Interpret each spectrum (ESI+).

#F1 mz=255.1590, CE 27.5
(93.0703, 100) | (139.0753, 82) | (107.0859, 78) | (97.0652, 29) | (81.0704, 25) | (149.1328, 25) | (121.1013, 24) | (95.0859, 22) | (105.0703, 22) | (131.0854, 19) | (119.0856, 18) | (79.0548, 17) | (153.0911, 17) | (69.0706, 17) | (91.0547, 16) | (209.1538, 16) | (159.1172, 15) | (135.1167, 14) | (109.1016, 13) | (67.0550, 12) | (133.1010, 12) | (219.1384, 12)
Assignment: Ion formula C14H23O4+; adduct and structure open.
Peaks:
  67.0550 C5H7+ (C9H16O4 lost)
  69.0706 C5H9+ (C9H14O4 lost)
  79.0548 C6H7+ (C8H16O4 lost)
  81.0704 C6H9+ (C8H14O4 lost)
  91.0547 C7H7+ (C7H16O4 lost)
  93.0703 C7H9+ (C7H14O4 lost)
  95.0859 C7H11+ (C7H12O4 lost)
  97.0652 C6H9O+ (C8H14O3 lost)
  105.0703 C8H9+ (C6H14O4 lost)
  107.0859 C8H11+ (C6H12O4 lost)
  109.1016 C8H13+ (C6H10O4 lost)
  119.0856 C9H11+ (C5H12O4 lost)
  121.1013 C9H13+ (C5H10O4 lost)
  131.0854 C10H11+ (C4H12O4 lost)
  133.1010 C10H13+ (C4H10O4 lost)
  135.1167 C10H15+ (C4H8O4 lost)
  139.0753 C8H11O2+ (C6H12O2 lost)
  149.1328 C11H17+ (C3H6O4 lost)
  153.0911 C9H13O2+ (C5H10O2 lost)
  159.1172 C12H15+ (C2H8O4 lost)
  209.1538 C13H21O2+ (CH2O2 lost)
  219.1384 C14H19O2+ (2 H2O lost)

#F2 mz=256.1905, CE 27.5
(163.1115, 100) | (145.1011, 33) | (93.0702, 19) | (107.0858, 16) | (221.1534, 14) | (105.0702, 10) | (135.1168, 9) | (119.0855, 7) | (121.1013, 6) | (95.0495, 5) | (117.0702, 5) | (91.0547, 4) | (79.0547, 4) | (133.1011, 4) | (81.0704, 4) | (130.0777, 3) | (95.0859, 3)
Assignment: Ion C14H26NO3+, likely [M+NH4]+ of C14H22O3; structure open.
Peaks:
  79.0547 C6H7+ (C8H19NO3 lost)
  91.0547 C7H7+ (C7H19NO3 lost)
  93.0702 C7H9+ (C7H17NO3 lost)
  95.0495 C6H7O+ (C8H19NO2 lost)
  105.0702 C8H9+ (C6H17NO3 lost)
  107.0858 C8H11+ (C6H15NO3 lost)
  117.0702 C9H9+ (C5H17NO3 lost)
  119.0855 C9H11+ (C5H15NO3 lost)
  121.1013 C9H13+ (C5H13NO3 lost)
  135.1168 C10H15+ (C4H11NO3 lost)
  145.1011 C11H13+ (C3H13NO3 lost)
  163.1115 C11H15O+ (C3H11NO2 lost)
  221.1534 C14H21O2+ (H2O + NH3 lost)
Chance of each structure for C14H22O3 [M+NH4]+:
  2-[(3S,4R)-4-methyl-2-oxo-3-(3-oxobutyl)cyclohexyl]propanal, CC(=O)CCC1C(=O)C(C(C)C=O)CCC1C (10%)
  something else (90%)

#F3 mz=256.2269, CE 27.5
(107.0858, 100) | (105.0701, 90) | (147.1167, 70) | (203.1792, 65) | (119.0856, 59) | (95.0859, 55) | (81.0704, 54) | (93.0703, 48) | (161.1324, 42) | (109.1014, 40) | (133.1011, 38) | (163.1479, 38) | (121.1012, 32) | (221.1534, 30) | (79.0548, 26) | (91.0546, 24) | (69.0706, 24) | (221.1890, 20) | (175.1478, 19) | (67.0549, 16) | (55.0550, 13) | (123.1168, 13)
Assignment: Ion C15H30NO2+, likely [M+NH4]+ of C15H26O2; structure open.
Peaks:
  55.0550 C4H7+
  67.0549 C5H7+ (C10H23NO2 lost)
  69.0706 C5H9+ (C10H21NO2 lost)
  79.0548 C6H7+ (C9H23NO2 lost)
  81.0704 C6H9+ (C9H21NO2 lost)
  91.0546 C7H7+ (C8H23NO2 lost)
  93.0703 C7H9+ (C8H21NO2 lost)
  95.0859 C7H11+ (C8H19NO2 lost)
  105.0701 C8H9+ (C7H21NO2 lost)
  107.0858 C8H11+ (C7H19NO2 lost)
  109.1014 C8H13+ (C7H17NO2 lost)
  119.0856 C9H11+ (C6H19NO2 lost)
  121.1012 C9H13+ (C6H17NO2 lost)
  123.1168 C9H15+ (C6H15NO2 lost)
  133.1011 C10H13+ (C5H17NO2 lost)
  161.1324 C12H17+ (C3H13NO2 lost)
  163.1479 C12H19+ (C3H11NO2 lost)
  175.1478 C13H19+ (C2H11NO2 lost)
  203.1792 C15H23+ (2 H2O + NH3 lost)

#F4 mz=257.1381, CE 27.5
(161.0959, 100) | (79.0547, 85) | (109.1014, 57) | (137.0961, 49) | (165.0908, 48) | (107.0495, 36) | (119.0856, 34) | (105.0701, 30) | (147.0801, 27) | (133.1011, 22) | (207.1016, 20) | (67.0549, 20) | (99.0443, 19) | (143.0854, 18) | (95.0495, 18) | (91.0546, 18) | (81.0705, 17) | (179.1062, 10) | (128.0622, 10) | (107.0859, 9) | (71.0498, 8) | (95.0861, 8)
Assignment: Ion C13H21O5+, likely [M+H]+ of C13H20O5; structure open.
Peaks:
  67.0549 C5H7+ (C8H14O5 lost)
  71.0498 C4H7O+ (C9H14O4 lost)
  79.0547 C6H7+ (C7H14O5 lost)
  81.0705 C6H9+ (C7H12O5 lost)
  91.0546 C7H7+ (C6H14O5 lost)
  95.0495 C6H7O+ (C7H14O4 lost)
  95.0861 C7H11+ (C6H10O5 lost)
  99.0443 C5H7O2+ (C8H14O3 lost)
  105.0701 C8H9+ (C5H12O5 lost)
  107.0495 C7H7O+ (C6H14O4 lost)
  107.0859 C8H11+ (C5H10O5 lost)
  109.1014 C8H13+ (C5H8O5 lost)
  119.0856 C9H11+ (C4H10O5 lost)
  133.1011 C10H13+ (C3H8O5 lost)
  137.0961 C9H13O+ (C4H8O4 lost)
  143.0854 C11H11+ (C2H10O5 lost)
  147.0801 C10H11O+ (C3H10O4 lost)
  161.0959 C11H13O+ (C2H8O4 lost)
  165.0908 C10H13O2+ (C3H8O3 lost)
  179.1062 C11H15O2+ (C2H6O3 lost)
  207.1016 C12H15O3+ (CH6O2 lost)
Chance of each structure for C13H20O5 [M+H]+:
  COC1CCC2OC3CC(=O)OC3CC(C)C2O1 (8%)
  COC(=O)C=C(C)CCC(O)C1(C)CCC(=O)O1 (8%)
  COC(=O)C(C)=CC=CCC(C)C(O)CC(=O)O (3%)
  something else (81%)

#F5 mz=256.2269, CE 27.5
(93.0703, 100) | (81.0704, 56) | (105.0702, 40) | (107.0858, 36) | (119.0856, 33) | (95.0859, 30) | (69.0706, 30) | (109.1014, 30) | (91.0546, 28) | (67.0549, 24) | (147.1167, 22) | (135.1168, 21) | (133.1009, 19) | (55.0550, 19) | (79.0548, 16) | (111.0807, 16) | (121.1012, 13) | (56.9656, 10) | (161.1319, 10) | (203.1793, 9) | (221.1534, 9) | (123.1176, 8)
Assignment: Ion C15H30NO2+, likely [M+NH4]+ of C15H26O2; structure open.
Peaks:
  55.0550 C4H7+
  67.0549 C5H7+ (C10H23NO2 lost)
  69.0706 C5H9+ (C10H21NO2 lost)
  79.0548 C6H7+ (C9H23NO2 lost)
  81.0704 C6H9+ (C9H21NO2 lost)
  91.0546 C7H7+ (C8H23NO2 lost)
  93.0703 C7H9+ (C8H21NO2 lost)
  95.0859 C7H11+ (C8H19NO2 lost)
  105.0702 C8H9+ (C7H21NO2 lost)
  107.0858 C8H11+ (C7H19NO2 lost)
  109.1014 C8H13+ (C7H17NO2 lost)
  111.0807 C7H11O+ (C8H19NO lost)
  119.0856 C9H11+ (C6H19NO2 lost)
  121.1012 C9H13+ (C6H17NO2 lost)
  123.1176 C9H15+ (C6H15NO2 lost)
  133.1009 C10H13+ (C5H17NO2 lost)
  135.1168 C10H15+ (C5H15NO2 lost)
  161.1319 C12H17+ (C3H13NO2 lost)
  203.1793 C15H23+ (2 H2O + NH3 lost)

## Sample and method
Study organism: Illicium henryi
Mass spectrometer: Q Exactive
Dataset: Reference metabolome of Illicium henryi, several tissues, redundant spectra removed
